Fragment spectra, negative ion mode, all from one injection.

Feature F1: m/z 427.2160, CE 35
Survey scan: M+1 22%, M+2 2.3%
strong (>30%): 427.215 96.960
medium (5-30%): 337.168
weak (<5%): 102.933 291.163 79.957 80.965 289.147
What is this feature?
C22H35O6S-; most likely C22H36O6S as [M-H]-. No structure assigned. Elutes at 610 s.
Assigned peaks: m/z 427.215 C22H35O6S- (precursor) | m/z 337.168 C15H29O6S- | m/z 291.163 C14H27O4S- | m/z 289.147 C14H25O4S- | m/z 96.960 HO4S- | m/z 80.965 HO3S-
Possible structures for C22H36O6S [M-H]- (probability): CC1(C2CCC3C2(C)CCC2C(C)(C)C(OS(=O)(=O)O)CCC23C)CCC(=O)O1: 12% | C=C1CCC2C(C)(COC(C)=O)CCCC2(C)C1CCC(C)=CCOS(=O)(=O)O (in silico): 4% | something else: 84%

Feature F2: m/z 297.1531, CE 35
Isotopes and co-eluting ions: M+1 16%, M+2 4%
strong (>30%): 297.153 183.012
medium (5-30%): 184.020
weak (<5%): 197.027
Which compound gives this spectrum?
C16H25O3S-; most likely C16H26O3S as [M-H]-. No structure assigned. Class: Benzene and substituted derivatives. Elutes at 611 s.
Assigned peaks: m/z 297.153 C16H25O3S- (precursor) | m/z 197.027 C9H9O3S- | m/z 184.020 C8H8O3S-• | m/z 183.012 C8H7O3S-
Possible structures for C16H26O3S [M-H]- (probability): 4-decan-3-ylbenzenesulfonic acid, CCCCCCCC(CC)c1ccc(S(=O)(=O)O)cc1: 19% | 4-decan-2-ylbenzenesulfonic acid, CCCCCCCCC(C)c1ccc(S(=O)(=O)O)cc1: 7% | 4-decylbenzenesulfonic acid, CCCCCCCCCCc1ccc(S(=O)(=O)O)cc1: 5% | 4-decan-5-ylbenzenesulfonic acid, CCCCCC(CCCC)c1ccc(S(=O)(=O)O)cc1: 4% | C10-LAS, CCCCCCC(CCC)c1ccc(S(=O)(=O)O)cc1: 4% | something else: 61%

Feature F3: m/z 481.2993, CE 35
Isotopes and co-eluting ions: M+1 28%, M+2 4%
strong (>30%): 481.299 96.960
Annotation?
C27H45O5S-; most likely C27H46O5S as [M-H]-. No structure assigned. Elutes at 610 s.
Assigned peaks: m/z 481.299 C27H45O5S- (precursor) | m/z 96.960 HO4S-
Possible structures for C27H46O5S [M-H]- (probability): larsucosterol, CC(CCCC(C)(C)O)C1CCC2C3CC=C4CC(OS(=O)(=O)O)CCC4(C)C3CCC12C: 45% | CC(C)CCCC(C)C1CCC2C3CC4OC45CC(OS(=O)(=O)O)CCC5(C)C3CCC12C: 7% | hydroxycholesterol 3-sulfate, CC(C)C(O)CCC(C)C1CCC2C3CC=C4CC(OS(=O)(=O)O)CCC4(C)C3CCC12C: 5% | hydroxycholesterol 24-sulfate, CC(C)C(CCC(C)C1CCC2C3CC=C4CC(O)CCC4(C)C3CCC12C)OS(=O)(=O)O: 4% | CC(C)CCCC(C)C1CCC2C3C(O)C=C4CC(OS(=O)(=O)O)CCC4(C)C3CCC12C: 4% | something else: 35%

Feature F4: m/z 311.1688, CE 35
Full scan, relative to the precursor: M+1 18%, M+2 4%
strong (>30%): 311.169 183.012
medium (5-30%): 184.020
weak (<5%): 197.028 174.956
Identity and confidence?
Composition C17H27O3S-; not identified further. Class: Benzene and substituted derivatives. Elutes at 613 s.
Assigned peaks: m/z 311.169 C17H27O3S- (precursor) | m/z 197.028 C9H9O3S- | m/z 184.020 C8H8O3S-• | m/z 183.012 C8H7O3S-

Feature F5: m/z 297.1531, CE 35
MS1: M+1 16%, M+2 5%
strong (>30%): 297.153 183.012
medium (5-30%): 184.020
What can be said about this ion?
C16H25O3S-; most likely C16H26O3S as [M-H]-. No structure assigned. Class: Benzene and substituted derivatives. Elutes at 606 s.
Assigned peaks: m/z 297.153 C16H25O3S- (precursor) | m/z 184.020 C8H8O3S-• | m/z 183.012 C8H7O3S-
Possible structures for C16H26O3S [M-H]- (probability): 4-decan-3-ylbenzenesulfonic acid, CCCCCCCC(CC)c1ccc(S(=O)(=O)O)cc1: 19% | 4-decan-2-ylbenzenesulfonic acid, CCCCCCCCC(C)c1ccc(S(=O)(=O)O)cc1: 7% | 4-decylbenzenesulfonic acid, CCCCCCCCCCc1ccc(S(=O)(=O)O)cc1: 5% | 4-decan-5-ylbenzenesulfonic acid, CCCCCC(CCCC)c1ccc(S(=O)(=O)O)cc1: 4% | C10-LAS, CCCCCCC(CCC)c1ccc(S(=O)(=O)O)cc1: 4% | something else: 61%

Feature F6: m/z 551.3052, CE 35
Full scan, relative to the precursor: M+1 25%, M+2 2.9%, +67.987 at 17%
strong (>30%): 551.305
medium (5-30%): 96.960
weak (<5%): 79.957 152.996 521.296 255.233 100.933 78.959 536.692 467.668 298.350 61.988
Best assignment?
Composition C30H47O7S-; not identified further. Elutes at 603 s.
Assigned peaks: m/z 551.305 C30H47O7S- (precursor) | m/z 255.233 C16H31O2- | m/z 96.960 HO4S-

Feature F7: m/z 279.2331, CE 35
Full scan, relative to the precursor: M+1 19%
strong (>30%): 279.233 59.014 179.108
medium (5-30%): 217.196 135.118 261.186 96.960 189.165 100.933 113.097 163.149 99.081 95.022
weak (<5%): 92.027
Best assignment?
C18H31O2-; most likely C18H32O2 as [M-H]-. No structure assigned. Class: Fatty Acyls. Elutes at 603 s.
Assigned peaks: m/z 279.233 C18H31O2- (precursor) | m/z 217.196 C16H25- | m/z 189.165 C14H21- | m/z 179.108 C11H15O2- | m/z 163.149 C12H19- | m/z 135.118 C10H15- | m/z 113.097 C7H13O- | m/z 99.081 C6H11O- | m/z 92.027 C6H4O-• | m/z 59.014 C2H3O2-

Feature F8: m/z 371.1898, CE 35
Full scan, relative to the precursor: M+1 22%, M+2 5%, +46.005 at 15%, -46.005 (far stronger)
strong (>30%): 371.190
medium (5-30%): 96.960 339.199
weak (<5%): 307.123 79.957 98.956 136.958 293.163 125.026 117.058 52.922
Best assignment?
Composition C19H31O5S-; not identified further. Class: Benzene and substituted derivatives. Another ion of the same compound would help confirm this. Elutes at 603 s.
Assigned peaks: m/z 371.190 C19H31O5S- (precursor) | m/z 96.960 HO4S-

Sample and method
Sample origin: Homo sapiens
Mass spectrometer: Thermo Fusion Tribrid Orbitrap
Preparation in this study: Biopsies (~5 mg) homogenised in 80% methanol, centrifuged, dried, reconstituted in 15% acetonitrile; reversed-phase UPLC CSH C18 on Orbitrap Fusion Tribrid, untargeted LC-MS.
This injection: treatment: before FMT-AID; material: colon biopsy; clinical group: ulcerative colitis; chromatography: Reversed phase; ACQUITY UPLC CSH C18 (100 x 1 mm, 1.7 um); sample source: Biopsy
Study: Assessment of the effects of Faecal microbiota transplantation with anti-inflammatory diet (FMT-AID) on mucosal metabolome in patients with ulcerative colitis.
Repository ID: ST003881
